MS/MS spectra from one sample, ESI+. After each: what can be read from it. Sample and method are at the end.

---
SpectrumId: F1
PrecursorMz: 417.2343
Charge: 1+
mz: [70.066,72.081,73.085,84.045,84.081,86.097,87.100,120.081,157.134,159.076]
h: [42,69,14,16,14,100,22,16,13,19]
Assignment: Ion C18H33N4O7+, likely [M+H]+ of C18H32N4O7; structure open. RT = 467 s.
Annotated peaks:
159.076 = C6H11N2O3+
157.134 = C8H17N2O+
120.081 = C8H10N+
86.097 = C5H12N+
84.081 = C5H10N+
84.045 = C4H6NO+
72.081 = C4H10N+
70.066 = C4H8N+

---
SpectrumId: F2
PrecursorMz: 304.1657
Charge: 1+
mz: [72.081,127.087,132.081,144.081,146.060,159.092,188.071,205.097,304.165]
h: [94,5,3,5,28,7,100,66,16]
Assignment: Val-trp, C16H21N3O3, [M+H]+, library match (level 2). SMILES CC(C)C(N)C(=O)NC(Cc1c[nH]c2ccccc12)C(=O)O. Class: Organic acids and derivatives > Carboxylic acids and derivatives. RT = 475 s.
Annotated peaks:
304.165 = precursor
205.097 = C11H13N2O2+ from *NC(Cc1c[nH]c2ccccc12)C(=O)O
188.071 = C11H10NO2+ from *C(Cc1c[nH]c2ccccc12)C(=O)O
159.092 = C10H11N2+ tryptophan immonium
146.060 = C9H8NO+
144.081 = C10H10N+
132.081 = C9H10N+ from *Cc1c[nH]c2ccccc12
127.087 = C6H11N2O+
72.081 = C4H10N+ valine immonium

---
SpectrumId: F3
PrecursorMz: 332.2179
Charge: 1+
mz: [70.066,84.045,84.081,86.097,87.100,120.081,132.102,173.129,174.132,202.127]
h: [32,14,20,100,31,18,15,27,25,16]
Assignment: Ion C15H30N3O5+, likely [M+H]+ of C15H29N3O5; structure open. Likely class: Carboxylic acids and derivatives. RT = 479 s.
Possible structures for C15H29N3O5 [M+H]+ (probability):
0.06 Ser-Ile-Ile, CCC(C)C(NC(=O)C(NC(=O)C(N)CO)C(C)CC)C(=O)O
0.05 Ser-Leu-Leu, CC(C)CC(NC(=O)C(CC(C)C)NC(=O)C(N)CO)C(=O)O
0.04 Ser-Leu-Ile, CCC(C)C(NC(=O)C(CC(C)C)NC(=O)C(N)CO)C(=O)O
0.85 not listed
Annotated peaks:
173.129 = C8H17N2O2+
132.102 = C6H14NO2+
120.081 = C8H10N+
86.097 = C5H12N+
84.081 = C5H10N+
84.045 = C4H6NO+
70.066 = C4H8N+

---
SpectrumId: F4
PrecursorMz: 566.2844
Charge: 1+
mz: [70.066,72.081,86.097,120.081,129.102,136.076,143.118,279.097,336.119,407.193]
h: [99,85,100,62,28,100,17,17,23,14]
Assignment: Ion C26H40N5O9+, likely [M+H]+ of C26H39N5O9; structure open. Likely class: Polypeptides. RT = 486 s.
Annotated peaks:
407.193 = C19H27N4O6+
336.119 = C15H18N3O6+
279.097 = C11H13N5O4+•
143.118 = C7H15N2O+
136.076 = C8H10NO+
129.102 = C6H13N2O+
120.081 = C8H10N+
86.097 = C5H12N+
72.081 = C4H10N+
70.066 = C4H8N+

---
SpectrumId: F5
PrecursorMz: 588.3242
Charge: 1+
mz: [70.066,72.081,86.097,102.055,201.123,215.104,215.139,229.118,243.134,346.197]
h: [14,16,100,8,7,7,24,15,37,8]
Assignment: Ion C26H46N5O10+, likely [M+H]+ of C26H45N5O10; structure open. RT = 493 s.
Annotated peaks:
346.197 = C15H28N3O6+
243.134 = C11H19N2O4+
229.118 = C10H17N2O4+
215.139 = C10H19N2O3+
201.123 = C9H17N2O3+
102.055 = C4H8NO2+
86.097 = C5H12N+
72.081 = C4H10N+
70.066 = C4H8N+

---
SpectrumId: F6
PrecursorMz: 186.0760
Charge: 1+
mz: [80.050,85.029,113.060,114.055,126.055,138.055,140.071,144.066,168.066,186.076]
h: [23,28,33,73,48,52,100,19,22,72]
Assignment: Ion C8H12NO4+, likely [M+H-2H2O]+ of C8H15NO6; structure open. RT = 495 s.
Possible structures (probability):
0.23 N-acetylglucosamine, CC(=O)NC1C(O)OC(CO)C(O)C1O as [M+H-2H2O]+
0.18 N-Acetyl-D-Mannosamine, CC(=O)NC(C=O)C(O)C(O)C(O)CO as [M+H-2H2O]+
0.06 CC(=O)NC1C2OCC(O2)C(O)C1O as [M+H-H2O]+
0.03 2-Acetamidoglucal, CC(=O)NC1=COC(CO)C(O)C1O as [M+H-H2O]+
0.50 not listed
Annotated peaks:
186.076 = precursor
168.066 = C8H10NO3+ loss of H2O
144.066 = C6H10NO3+ loss of C2H2O
140.071 = C7H10NO2+ loss of CH2O2
138.055 = C7H8NO2+ loss of CH4O2
126.055 = C6H8NO2+ loss of C2H4O2
114.055 = C5H8NO2+ loss of C3H4O2
113.060 = C6H9O2+ loss of C2H3NO2
85.029 = C4H5O2+
80.050 = C5H6N+

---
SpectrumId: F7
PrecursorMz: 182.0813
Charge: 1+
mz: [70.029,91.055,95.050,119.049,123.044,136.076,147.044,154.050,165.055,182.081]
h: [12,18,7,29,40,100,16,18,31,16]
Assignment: The ion is C9H12NO3+. Likely class: Carboxylic acids and derivatives. RT = 495 s.
Annotated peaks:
182.081 = precursor
165.055 = C9H9O3+ loss of NH3
154.050 = C7H8NO3+ loss of C2H4
147.044 = C9H7O2+ loss of H2O + NH3
136.076 = C8H10NO+ loss of CH2O2
123.044 = C7H7O2+ loss of C2H5NO
119.049 = C8H7O+ loss of CH5NO2
95.050 = C6H7O+ loss of C3H5NO2
91.055 = C7H7+ loss of C2H5NO3
70.029 = C3H4NO+

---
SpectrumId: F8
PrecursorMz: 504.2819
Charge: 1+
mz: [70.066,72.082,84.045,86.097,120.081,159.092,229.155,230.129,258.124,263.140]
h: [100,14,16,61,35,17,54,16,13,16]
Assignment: Ion C25H38N5O6+, likely [M+H]+ of C25H37N5O6; structure open. RT = 497 s.
Annotated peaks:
263.140 = C14H19N2O3+
258.124 = C14H16N3O2+
230.129 = C13H16N3O+
229.155 = C11H21N2O3+
159.092 = C10H11N2+
120.081 = C8H10N+
86.097 = C5H12N+
84.045 = C4H6NO+
72.082 = C4H10N+
70.066 = C4H8N+

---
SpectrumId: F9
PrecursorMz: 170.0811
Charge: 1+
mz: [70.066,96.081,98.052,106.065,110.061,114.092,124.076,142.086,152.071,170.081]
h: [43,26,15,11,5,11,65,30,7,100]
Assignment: The ion is C8H12NO3+. RT = 502 s.
Possible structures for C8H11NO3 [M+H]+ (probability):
0.13 CC1OC(=O)C2CCCN2C1=O
0.87 not listed
Annotated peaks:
170.081 = precursor
152.071 = C8H10NO2+ loss of H2O
142.086 = C7H12NO2+ loss of CO
124.076 = C7H10NO+ loss of CH2O2
114.092 = C6H12NO+ loss of C2O2
110.061 = C6H8NO+ loss of C2H4O2
106.065 = C7H8N+ loss of CH2O2 + H2O
96.081 = C6H10N+ loss of C2H2O3
70.066 = C4H8N+

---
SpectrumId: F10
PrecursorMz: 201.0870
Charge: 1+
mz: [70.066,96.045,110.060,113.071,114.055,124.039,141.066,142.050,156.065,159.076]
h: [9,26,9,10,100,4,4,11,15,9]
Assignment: The ion is C8H13N2O4+. RT = 512 s.
Annotated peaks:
159.076 = C6H11N2O3+ loss of C2H2O
156.065 = C7H10NO3+ loss of CH3NO
142.050 = C6H8NO3+ loss of C2H5NO
141.066 = C6H9N2O2+ loss of C2H4O2
124.039 = C6H6NO2+ loss of C2H7NO2
114.055 = C5H8NO2+ loss of C3H5NO2
113.071 = C5H9N2O+ loss of C3H4O3
110.060 = C6H8NO+ loss of C2H5NO3
96.045 = C5H6NO+
70.066 = C4H8N+

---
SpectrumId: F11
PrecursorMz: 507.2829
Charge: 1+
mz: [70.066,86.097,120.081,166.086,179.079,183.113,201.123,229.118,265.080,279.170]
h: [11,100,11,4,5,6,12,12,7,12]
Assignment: Ion C25H39N4O7+, likely [M+H]+ of C25H38N4O7; structure open. Likely class: Polypeptides. RT = 513 s.
Annotated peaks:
279.170 = C15H23N2O3+
229.118 = C10H17N2O4+
201.123 = C9H17N2O3+
183.113 = C9H15N2O2+
166.086 = C9H12NO2+
120.081 = C8H10N+
86.097 = C5H12N+
70.066 = C4H8N+

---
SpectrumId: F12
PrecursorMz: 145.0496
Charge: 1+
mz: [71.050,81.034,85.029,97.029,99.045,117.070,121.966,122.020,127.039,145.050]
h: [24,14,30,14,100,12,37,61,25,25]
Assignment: The ion is C6H9O4+. RT = 514 s.
Annotated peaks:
145.050 = precursor
127.039 = C6H7O3+ loss of H2O
99.045 = C5H7O2+ loss of CH2O2
97.029 = C5H5O2+ loss of CH4O2
85.029 = C4H5O2+ loss of C2H4O2
81.034 = C5H5O+ loss of CH2O2 + H2O
71.050 = C4H7O+ loss of C2H2O3

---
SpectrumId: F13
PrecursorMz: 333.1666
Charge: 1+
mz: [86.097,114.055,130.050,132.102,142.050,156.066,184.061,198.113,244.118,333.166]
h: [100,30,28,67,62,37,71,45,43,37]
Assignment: Ion C14H25N2O7+, likely [M+H]+ of C14H24N2O7; structure open. Likely class: Carboxylic acids and derivatives. RT = 516 s.
Annotated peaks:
333.166 = precursor
244.118 = C11H18NO5+ loss of C3H7NO2
198.113 = C10H16NO3+
184.061 = C8H10NO4+
156.066 = C7H10NO3+
142.050 = C6H8NO3+
132.102 = C6H14NO2+
130.050 = C5H8NO3+
114.055 = C5H8NO2+
86.097 = C5H12N+

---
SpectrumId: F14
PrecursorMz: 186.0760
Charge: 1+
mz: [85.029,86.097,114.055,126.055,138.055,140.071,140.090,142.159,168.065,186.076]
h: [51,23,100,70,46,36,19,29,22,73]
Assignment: The ion is C8H12NO4+. RT = 520 s.
Annotated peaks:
186.076 = precursor
168.065 = C8H10NO3+ loss of H2O
140.071 = C7H10NO2+ loss of CH2O2
138.055 = C7H8NO2+ loss of CH4O2
126.055 = C6H8NO2+ loss of C2H4O2
114.055 = C5H8NO2+ loss of C3H4O2
86.097 = C5H12N+ loss of C3O4
85.029 = C4H5O2+

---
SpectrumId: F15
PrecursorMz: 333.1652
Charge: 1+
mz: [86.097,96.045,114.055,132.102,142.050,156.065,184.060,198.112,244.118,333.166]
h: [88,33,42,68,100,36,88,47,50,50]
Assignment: Ion C14H25N2O7+, likely [M+H]+ of C14H24N2O7; structure open. RT = 523 s.
Annotated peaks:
333.166 = precursor
244.118 = C11H18NO5+ loss of C3H7NO2
198.112 = C10H16NO3+
184.060 = C8H10NO4+
156.065 = C7H10NO3+
142.050 = C6H8NO3+
132.102 = C6H14NO2+
114.055 = C5H8NO2+
96.045 = C5H6NO+
86.097 = C5H12N+

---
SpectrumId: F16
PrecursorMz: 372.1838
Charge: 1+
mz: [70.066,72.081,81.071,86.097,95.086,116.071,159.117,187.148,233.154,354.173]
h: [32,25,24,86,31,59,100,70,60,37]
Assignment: The ion is best explained as C18H30NO5S+. RT = 527 s.
Annotated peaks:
233.154 = C15H21O2+
187.148 = C14H19+
159.117 = C12H15+
116.071 = C5H10NO2+
95.086 = C7H11+
86.097 = C5H12N+
81.071 = C6H9+
72.081 = C4H10N+
70.066 = C4H8N+

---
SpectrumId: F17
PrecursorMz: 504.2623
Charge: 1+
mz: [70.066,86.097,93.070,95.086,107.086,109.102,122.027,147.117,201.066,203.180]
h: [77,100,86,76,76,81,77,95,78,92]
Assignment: Ion C24H42NO8S+, likely [M+H]+ of C24H41NO8S; structure open. Likely class: Prenol lipids. RT = 536 s.
Annotated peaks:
203.180 = C15H23+
147.117 = C11H15+
122.027 = C3H8NO2S+
109.102 = C8H13+
107.086 = C8H11+
95.086 = C7H11+
93.070 = C7H9+
86.097 = C5H12N+
70.066 = C4H8N+

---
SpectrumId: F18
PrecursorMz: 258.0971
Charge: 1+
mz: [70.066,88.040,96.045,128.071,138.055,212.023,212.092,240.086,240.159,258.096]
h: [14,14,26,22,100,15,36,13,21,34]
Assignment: The ion is C11H16NO6+. RT = 540 s.
Annotated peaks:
258.096 = precursor
240.086 = C11H14NO5+ loss of H2O
212.092 = C10H14NO4+ loss of CH2O2
138.055 = C7H8NO2+
128.071 = C6H10NO2+
96.045 = C5H6NO+
88.040 = C3H6NO2+
70.066 = C4H8N+

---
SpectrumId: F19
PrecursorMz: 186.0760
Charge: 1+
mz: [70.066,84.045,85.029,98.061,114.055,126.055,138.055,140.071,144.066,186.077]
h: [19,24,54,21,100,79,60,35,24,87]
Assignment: The ion is C8H12NO4+. RT = 545 s.
Annotated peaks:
186.077 = precursor
144.066 = C6H10NO3+ loss of C2H2O
140.071 = C7H10NO2+ loss of CH2O2
138.055 = C7H8NO2+ loss of CH4O2
126.055 = C6H8NO2+ loss of C2H4O2
114.055 = C5H8NO2+ loss of C3H4O2
98.061 = C5H8NO+ loss of C3H4O3
85.029 = C4H5O2+
84.045 = C4H6NO+
70.066 = C4H8N+

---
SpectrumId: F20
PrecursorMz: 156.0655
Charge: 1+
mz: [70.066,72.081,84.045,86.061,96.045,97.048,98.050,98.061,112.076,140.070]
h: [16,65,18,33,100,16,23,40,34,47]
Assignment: The ion is C7H10NO3+. RT = 546 s.
Annotated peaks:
112.076 = C6H10NO+ loss of CO2
98.061 = C5H8NO+ loss of C2H2O2
96.045 = C5H6NO+ loss of C2H4O2
86.061 = C4H8NO+ loss of C3H2O2
84.045 = C4H6NO+ loss of C3H4O2
72.081 = C4H10N+ loss of C3O3
70.066 = C4H8N+ loss of C3H2O3

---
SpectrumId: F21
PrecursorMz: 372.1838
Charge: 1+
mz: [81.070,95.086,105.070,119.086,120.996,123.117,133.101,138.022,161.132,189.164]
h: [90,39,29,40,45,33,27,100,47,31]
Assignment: The ion is C18H30NO5S+. This ion alone may not settle the call. RT = 550 s.
Annotated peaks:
189.164 = C14H21+
161.132 = C12H17+
138.022 = C3H8NO3S+
133.101 = C10H13+
123.117 = C9H15+
120.996 = C3H5O3S+
119.086 = C9H11+
105.070 = C8H9+
95.086 = C7H11+
81.070 = C6H9+

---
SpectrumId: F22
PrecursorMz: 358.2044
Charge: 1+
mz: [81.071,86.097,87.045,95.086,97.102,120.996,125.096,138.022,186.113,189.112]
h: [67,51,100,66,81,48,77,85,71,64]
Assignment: Formula only (level 4): C18H31NO4S, [M+H]+. RT = 558 s.
Annotated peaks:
189.112 = C9H17O4+
186.113 = C9H16NO3+
138.022 = C3H8NO3S+
125.096 = C8H13O+
120.996 = C3H5O3S+
97.102 = C7H13+
95.086 = C7H11+
87.045 = C4H7O2+
86.097 = C5H12N+
81.071 = C6H9+

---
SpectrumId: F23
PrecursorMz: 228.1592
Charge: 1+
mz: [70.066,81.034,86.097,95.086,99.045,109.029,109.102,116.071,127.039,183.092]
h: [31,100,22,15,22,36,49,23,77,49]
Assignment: The ion is C12H22NO3+. RT = 579 s.
Annotated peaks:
127.039 = C6H7O3+
109.102 = C8H13+
109.029 = C6H5O2+
99.045 = C5H7O2+
95.086 = C7H11+
81.034 = C5H5O+

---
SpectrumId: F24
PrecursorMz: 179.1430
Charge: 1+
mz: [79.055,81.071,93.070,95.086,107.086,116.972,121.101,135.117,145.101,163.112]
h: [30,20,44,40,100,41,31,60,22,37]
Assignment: The ion is C12H19O+. RT = 580 s.
Annotated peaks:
163.112 = C11H15O+ loss of CH4
145.101 = C11H13+ loss of CH6O
135.117 = C10H15+ loss of C2H4O
121.101 = C9H13+ loss of C3H6O
107.086 = C8H11+ loss of C4H8O
95.086 = C7H11+ loss of C5H8O
93.070 = C7H9+ loss of C5H10O
81.071 = C6H9+ loss of C6H10O
79.055 = C6H7+

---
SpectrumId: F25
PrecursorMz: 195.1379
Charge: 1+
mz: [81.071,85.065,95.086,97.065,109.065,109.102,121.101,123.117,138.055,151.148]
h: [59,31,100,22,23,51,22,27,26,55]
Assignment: The ion is C12H19O2+. RT = 584 s.
Annotated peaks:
151.148 = C11H19+ loss of CO2
123.117 = C9H15+ loss of C3H4O2
121.101 = C9H13+ loss of C3H6O2
109.102 = C8H13+ loss of C4H6O2
109.065 = C7H9O+ loss of C5H10O
97.065 = C6H9O+ loss of C6H10O
95.086 = C7H11+
85.065 = C5H9O+
81.071 = C6H9+

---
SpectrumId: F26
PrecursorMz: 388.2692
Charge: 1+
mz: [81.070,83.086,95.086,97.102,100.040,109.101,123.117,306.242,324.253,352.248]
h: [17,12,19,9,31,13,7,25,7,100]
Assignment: Ion C20H38NO6+, likely [M+H]+ of C20H37NO6; structure open. RT = 601 s.
Annotated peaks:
352.248 = C20H34NO4+ loss of 2 H2O
324.253 = C19H34NO3+ loss of CH2O2 + H2O
306.242 = C19H32NO2+ loss of CH6O4
123.117 = C9H15+
109.101 = C8H13+
100.040 = C4H6NO2+
97.102 = C7H13+
95.086 = C7H11+
83.086 = C6H11+
81.070 = C6H9+

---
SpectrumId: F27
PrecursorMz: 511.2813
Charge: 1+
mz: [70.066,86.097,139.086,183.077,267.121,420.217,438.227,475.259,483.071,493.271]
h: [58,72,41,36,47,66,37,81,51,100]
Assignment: Ion C29H39N2O6+, likely [M+H]+ of C29H38N2O6; structure open. RT = 603 s.
Annotated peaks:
493.271 = C29H37N2O5+ loss of H2O
475.259 = C29H35N2O4+ loss of 2 H2O
420.217 = C26H30NO4+ loss of C3H9NO2
183.077 = C8H11N2O3+
139.086 = C7H11N2O+
86.097 = C5H12N+
70.066 = C4H8N+

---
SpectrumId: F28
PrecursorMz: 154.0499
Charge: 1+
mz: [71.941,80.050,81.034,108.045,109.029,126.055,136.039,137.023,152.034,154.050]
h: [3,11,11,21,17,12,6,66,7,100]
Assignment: The ion is C7H8NO3+. RT = 632 s.
Annotated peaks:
154.050 = precursor
137.023 = C7H5O3+ loss of NH3
136.039 = C7H6NO2+ loss of H2O
126.055 = C6H8NO2+ loss of CO
109.029 = C6H5O2+ loss of CH3NO
108.045 = C6H6NO+ loss of CH2O2
81.034 = C5H5O+ loss of C2H3NO2
80.050 = C5H6N+ loss of C2H2O3

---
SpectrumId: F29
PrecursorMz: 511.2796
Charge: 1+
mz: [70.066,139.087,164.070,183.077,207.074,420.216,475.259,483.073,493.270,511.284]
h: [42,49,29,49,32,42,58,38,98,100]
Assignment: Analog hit: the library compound | CC(=O)C1C(C)CC2C1C=CC1C3CC=CC(=O)NCCC(O)c4[nH]c(O)c(c4O)C(=O)C=CC3CC12 | [M+H]+ | delta +2.0157 | +H2. Likely C29H38N2O6, observed as [M+H]+. The scaffold is a hypothesis. RT = 633 s.
Annotated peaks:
511.284 = precursor
493.270 = C29H37N2O5+ loss of H2O
475.259 = C29H35N2O4+ loss of 2 H2O
420.216 = C26H30NO4+ loss of C3H9NO2
183.077 = C8H11N2O3+
164.070 = C9H10NO2+
139.087 = C7H11N2O+
70.066 = C4H8N+

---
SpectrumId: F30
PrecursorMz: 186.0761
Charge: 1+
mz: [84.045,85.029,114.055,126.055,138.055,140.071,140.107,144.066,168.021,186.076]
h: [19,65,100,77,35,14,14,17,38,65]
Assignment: The ion is C8H12NO4+. RT = 652 s.
Annotated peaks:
186.076 = precursor
144.066 = C6H10NO3+ loss of C2H2O
140.071 = C7H10NO2+ loss of CH2O2
138.055 = C7H8NO2+ loss of CH4O2
126.055 = C6H8NO2+ loss of C2H4O2
114.055 = C5H8NO2+ loss of C3H4O2
85.029 = C4H5O2+
84.045 = C4H6NO+

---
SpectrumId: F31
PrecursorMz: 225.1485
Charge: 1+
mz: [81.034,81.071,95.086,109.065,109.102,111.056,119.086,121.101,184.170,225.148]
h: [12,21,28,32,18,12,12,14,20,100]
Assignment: The ion is best explained as C13H21O3+. RT = 664 s.
Annotated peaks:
225.148 = precursor
121.101 = C9H13+
119.086 = C9H11+
109.102 = C8H13+
109.065 = C7H9O+
95.086 = C7H11+
81.071 = C6H9+
81.034 = C5H5O+

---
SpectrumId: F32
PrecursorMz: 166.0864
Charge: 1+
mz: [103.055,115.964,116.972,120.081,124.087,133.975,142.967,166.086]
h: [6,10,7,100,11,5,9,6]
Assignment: Ion C9H12NO2+, likely [M+H]+ of C9H11NO2; structure open. Likely class: Carboxylic acids and derivatives. RT = 667 s.
Possible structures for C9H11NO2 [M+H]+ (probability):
0.44 Phenylalanine, NC(Cc1ccccc1)C(=O)O
0.56 not listed
Annotated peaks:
166.086 = precursor
120.081 = C8H10N+ loss of CH2O2
103.055 = C8H7+ loss of CH5NO2

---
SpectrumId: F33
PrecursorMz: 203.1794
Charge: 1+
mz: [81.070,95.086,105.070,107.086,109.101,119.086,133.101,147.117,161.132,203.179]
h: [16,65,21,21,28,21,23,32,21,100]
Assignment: The ion is C15H23+. RT = 671 s.
Annotated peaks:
203.179 = precursor
161.132 = C12H17+ loss of C3H6
147.117 = C11H15+ loss of C4H8
133.101 = C10H13+ loss of C5H10
119.086 = C9H11+ loss of C6H12
109.101 = C8H13+ loss of C7H10
107.086 = C8H11+ loss of C7H12
105.070 = C8H9+ loss of C7H14
95.086 = C7H11+
81.070 = C6H9+

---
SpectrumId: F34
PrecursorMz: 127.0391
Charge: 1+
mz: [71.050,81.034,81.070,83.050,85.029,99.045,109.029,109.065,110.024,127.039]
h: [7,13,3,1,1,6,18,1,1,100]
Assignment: Level 3: related to the [M+H-H2O]+ ion of 3,4-dihydroxyphenylglycol, OCC(O)c1ccc(O)c(O)c1, with -C2H2 (-26.0157 Da). Ion formula C6H7O3+. The formula is firmer than the structure. RT = 675 s.
Annotated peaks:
127.039 = precursor
109.029 = C6H5O2+ loss of H2O
99.045 = C5H7O2+ loss of CO
85.029 = C4H5O2+ loss of C2H2O
83.050 = C5H7O+ loss of CO2
81.034 = C5H5O+ loss of CH2O2
71.050 = C4H7O+ loss of C2O2

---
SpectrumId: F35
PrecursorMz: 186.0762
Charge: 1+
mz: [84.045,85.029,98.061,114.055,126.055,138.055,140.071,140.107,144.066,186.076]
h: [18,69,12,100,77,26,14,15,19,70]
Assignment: The ion is C8H12NO4+. RT = 682 s.
Annotated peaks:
186.076 = precursor
144.066 = C6H10NO3+ loss of C2H2O
140.071 = C7H10NO2+ loss of CH2O2
138.055 = C7H8NO2+ loss of CH4O2
126.055 = C6H8NO2+ loss of C2H4O2
114.055 = C5H8NO2+ loss of C3H4O2
98.061 = C5H8NO+ loss of C3H4O3
85.029 = C4H5O2+
84.045 = C4H6NO+

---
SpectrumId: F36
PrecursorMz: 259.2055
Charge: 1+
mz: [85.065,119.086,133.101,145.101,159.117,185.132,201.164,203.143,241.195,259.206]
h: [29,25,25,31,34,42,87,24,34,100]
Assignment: The ion is C18H27O+. RT = 689 s.
Annotated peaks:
259.206 = precursor
241.195 = C18H25+ loss of H2O
203.143 = C14H19O+ loss of C4H8
201.164 = C15H21+ loss of C3H6O
185.132 = C14H17+ loss of C4H10O
159.117 = C12H15+
145.101 = C11H13+
133.101 = C10H13+
119.086 = C9H11+
85.065 = C5H9O+

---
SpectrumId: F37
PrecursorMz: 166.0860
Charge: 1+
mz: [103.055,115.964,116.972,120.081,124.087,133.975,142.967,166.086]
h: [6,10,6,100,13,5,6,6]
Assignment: The ion is C9H12NO2+. Likely class: Carboxylic acids and derivatives. RT = 692 s.
Annotated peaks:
166.086 = precursor
120.081 = C8H10N+ loss of CH2O2
103.055 = C8H7+ loss of CH5NO2

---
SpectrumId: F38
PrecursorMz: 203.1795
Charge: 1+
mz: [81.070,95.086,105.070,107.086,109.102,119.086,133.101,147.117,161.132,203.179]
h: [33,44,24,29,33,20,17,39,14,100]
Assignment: The ion is C15H23+. RT = 704 s.
Annotated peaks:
203.179 = precursor
161.132 = C12H17+ loss of C3H6
147.117 = C11H15+ loss of C4H8
133.101 = C10H13+ loss of C5H10
119.086 = C9H11+ loss of C6H12
109.102 = C8H13+ loss of C7H10
107.086 = C8H11+ loss of C7H12
105.070 = C8H9+ loss of C7H14
95.086 = C7H11+
81.070 = C6H9+

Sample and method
Organism or sample type: Streptomyces clavuligerus
Study design: Streptomyces clavuligerus wild type and strains overexpressing frr, rpsL or rpsL variants (K88E, L90K, R94G) were grown on solid media and extracted with methanol or ethyl acetate. Untargeted LC-MS/MS and molecular networking were used to find specialized metabolites, including ones from silent gene clusters.
Strain: ATCC 27064
Dataset: Streptomyces clavuligerus Lab
Keywords: Specialized metabolites
MassIVE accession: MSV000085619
